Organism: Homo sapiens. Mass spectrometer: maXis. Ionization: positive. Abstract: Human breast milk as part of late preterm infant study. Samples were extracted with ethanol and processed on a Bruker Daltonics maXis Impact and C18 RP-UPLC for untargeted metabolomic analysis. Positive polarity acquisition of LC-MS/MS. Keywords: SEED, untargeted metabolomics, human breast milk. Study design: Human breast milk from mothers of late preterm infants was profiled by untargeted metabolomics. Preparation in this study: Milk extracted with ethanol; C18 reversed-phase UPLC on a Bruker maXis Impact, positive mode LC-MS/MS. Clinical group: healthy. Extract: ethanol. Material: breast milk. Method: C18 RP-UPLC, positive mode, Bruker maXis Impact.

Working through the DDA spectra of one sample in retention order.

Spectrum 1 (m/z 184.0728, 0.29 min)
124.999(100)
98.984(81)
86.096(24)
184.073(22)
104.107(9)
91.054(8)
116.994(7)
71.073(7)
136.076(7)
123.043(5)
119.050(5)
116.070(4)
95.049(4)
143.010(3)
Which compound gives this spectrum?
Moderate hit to Phosphocholine, C[N+](C)(C)CCOP(=O)([O-])O; C5H14NO4P as [M+H]+. The formula is firmer than the structure.
Peak assignments: m/z 184.073 C5H15NO4P+ precursor; m/z 124.999 C2H6O4P+ loss of C3H9N; m/z 104.107 C5H14NO+ loss of HPO3; m/z 98.984 H4O4P+ loss of C5H11N; m/z 86.096 C5H12N+ loss of H3PO4

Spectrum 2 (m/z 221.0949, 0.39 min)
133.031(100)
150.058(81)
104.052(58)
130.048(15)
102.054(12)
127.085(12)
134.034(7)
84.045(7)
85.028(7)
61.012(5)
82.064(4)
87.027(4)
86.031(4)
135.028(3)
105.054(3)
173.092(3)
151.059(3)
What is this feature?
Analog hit: Met-C4:0 | CCCC(=O)NC(CCSC)C(=O)O | [M+H]+ | delta +0.9952 | +N -CH. Formula C8H16N2O3S, [M+H]+. The formula is firmer than the structure.
Peak assignments: m/z 173.092 C7H13N2O3+ loss of CH4S; m/z 150.058 C5H12NO2S+ loss of C3H5NO; m/z 133.031 C5H9O2S+ loss of C3H8N2O; m/z 127.085 C6H11N2O+ loss of C2H6O2S; m/z 104.052 C4H10NS+; m/z 102.054 C4H8NO2+; m/z 87.027 C4H7S+; m/z 85.028 C4H5O2+; m/z 84.045 C4H6NO+

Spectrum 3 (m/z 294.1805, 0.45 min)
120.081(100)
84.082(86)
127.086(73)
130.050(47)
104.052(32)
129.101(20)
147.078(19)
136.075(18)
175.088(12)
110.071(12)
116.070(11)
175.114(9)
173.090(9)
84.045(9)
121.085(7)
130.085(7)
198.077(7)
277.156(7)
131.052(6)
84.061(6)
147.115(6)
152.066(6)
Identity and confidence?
Ion formula probably C15H24N3O3+. Likely class: Carboxylic acids and derivatives.
Ranked candidates for C15H23N3O3 [M+H]+: phenylalanyllysine, NCCCCC(NC(=O)C(N)Cc1ccccc1)C(=O)O (30%); Lysylphenylalanine, NCCCCC(N)C(=O)NC(Cc1ccccc1)C(=O)O (3%); other (67%)
Peak assignments: m/z 277.156 C15H21N2O3+ loss of NH3; m/z 173.090 C7H13N2O3+; m/z 147.115 C11H15+; m/z 136.075 C8H10NO+; m/z 130.085 C6H12NO2+; m/z 130.050 C5H8NO3+; m/z 127.086 C6H11N2O+; m/z 120.081 C8H10N+; m/z 116.070 C5H10NO2+; m/z 110.071 C5H8N3+; m/z 84.082 C5H10N+; m/z 84.045 C4H6NO+

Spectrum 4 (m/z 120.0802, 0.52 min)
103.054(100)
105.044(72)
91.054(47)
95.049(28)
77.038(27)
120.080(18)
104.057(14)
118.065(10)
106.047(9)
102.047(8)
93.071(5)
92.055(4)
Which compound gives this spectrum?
The ion is C8H10N+.
Peak assignments: m/z 120.080 C8H10N+ precursor; m/z 103.054 C8H7+ loss of NH3; m/z 93.071 C7H9+ loss of HCN; m/z 91.054 C7H7+ loss of CH3N; m/z 77.038 C6H5+ loss of C2H5N

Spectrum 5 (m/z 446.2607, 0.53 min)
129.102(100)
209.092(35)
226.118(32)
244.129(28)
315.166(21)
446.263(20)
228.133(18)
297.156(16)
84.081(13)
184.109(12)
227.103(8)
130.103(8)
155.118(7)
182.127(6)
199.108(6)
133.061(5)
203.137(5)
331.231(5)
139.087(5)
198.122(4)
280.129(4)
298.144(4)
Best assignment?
Likely formula C19H35N5O7 ([M+H]+, ion C19H36N5O7+).
Ranked candidates for C19H35N5O7 [M+H]+: CC(C)CC(NC(=O)C(C)NC(=O)C(CCCCN)NC(=O)C(N)CC(=O)O)C(=O)O (in silico) (12%); CCC(C)C(NC(=O)C(C)NC(=O)C(CCCCN)NC(=O)C(N)CC(=O)O)C(=O)O (in silico) (4%); other (84%)
Peak assignments: m/z 446.263 C19H36N5O7+ precursor; m/z 331.231 C15H31N4O4+; m/z 315.166 C13H23N4O5+; m/z 297.156 C13H21N4O4+; m/z 244.129 C10H18N3O4+; m/z 228.133 C10H18N3O3+; m/z 227.103 C10H15N2O4+; m/z 226.118 C10H16N3O3+; m/z 209.092 C10H13N2O3+; m/z 199.108 C9H15N2O3+; m/z 198.122 C9H16N3O2+; m/z 182.127 C9H16N3O+; m/z 155.118 C8H15N2O+; m/z 139.087 C7H11N2O+; m/z 133.061 C4H9N2O3+; m/z 84.081 C5H10N+

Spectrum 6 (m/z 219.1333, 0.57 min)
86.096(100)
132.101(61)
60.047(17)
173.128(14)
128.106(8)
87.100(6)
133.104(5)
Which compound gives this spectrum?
Likely formula C9H18N2O4 ([M+H]+, ion C9H19N2O4+). Likely class: Carboxylic acids and derivatives.
Ranked candidates for C9H18N2O4 [M+H]+: Serylleucine, CC(C)CC(NC(=O)C(N)CO)C(=O)O (30%); Ser-Ile, CCC(C)C(NC(=O)C(N)CO)C(=O)O (6%); other (64%)
Peak assignments: m/z 173.128 C8H17N2O2+ loss of CH2O2; m/z 132.101 C6H14NO2+ loss of C3H5NO2; m/z 128.106 C7H14NO+ loss of C2H5NO3; m/z 86.096 C5H12N+

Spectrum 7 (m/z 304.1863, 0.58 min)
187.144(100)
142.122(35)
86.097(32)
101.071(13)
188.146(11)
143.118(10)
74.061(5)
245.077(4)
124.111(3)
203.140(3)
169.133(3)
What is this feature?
Likely formula C13H25N3O5 ([M+H]+, ion C13H26N3O5+).
Ranked candidates for C13H25N3O5 [M+H]+: Thr-Ile-Ala, CCC(C)C(NC(=O)C(N)C(C)O)C(=O)NC(C)C(=O)O (15%); Thr-Leu-Ala, CC(C)CC(NC(=O)C(N)C(C)O)C(=O)NC(C)C(=O)O (8%); other (77%)
Peak assignments: m/z 187.144 C9H19N2O2+; m/z 143.118 C7H15N2O+; m/z 142.122 C8H16NO+; m/z 101.071 C4H9N2O+; m/z 86.097 C5H12N+; m/z 74.061 C3H8NO+

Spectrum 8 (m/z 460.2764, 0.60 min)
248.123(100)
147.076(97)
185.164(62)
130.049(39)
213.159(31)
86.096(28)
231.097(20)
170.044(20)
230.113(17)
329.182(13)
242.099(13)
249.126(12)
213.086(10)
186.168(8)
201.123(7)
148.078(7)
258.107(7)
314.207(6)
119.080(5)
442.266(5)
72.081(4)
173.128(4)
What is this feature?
Likely formula C20H37N5O7 ([M+H]+, ion C20H38N5O7+).
Peak assignments: m/z 442.266 C20H36N5O6+ loss of H2O; m/z 314.207 C15H28N3O4+; m/z 258.107 C10H16N3O5+; m/z 248.123 C9H18N3O5+; m/z 231.097 C9H15N2O5+; m/z 230.113 C9H16N3O4+; m/z 213.159 C11H21N2O2+; m/z 213.086 C9H13N2O4+; m/z 201.123 C9H17N2O3+; m/z 185.164 C10H21N2O+; m/z 173.128 C8H17N2O2+; m/z 147.076 C5H11N2O3+; m/z 130.049 C5H8NO3+; m/z 119.080 C4H11N2O2+; m/z 86.096 C5H12N+; m/z 72.081 C4H10N+
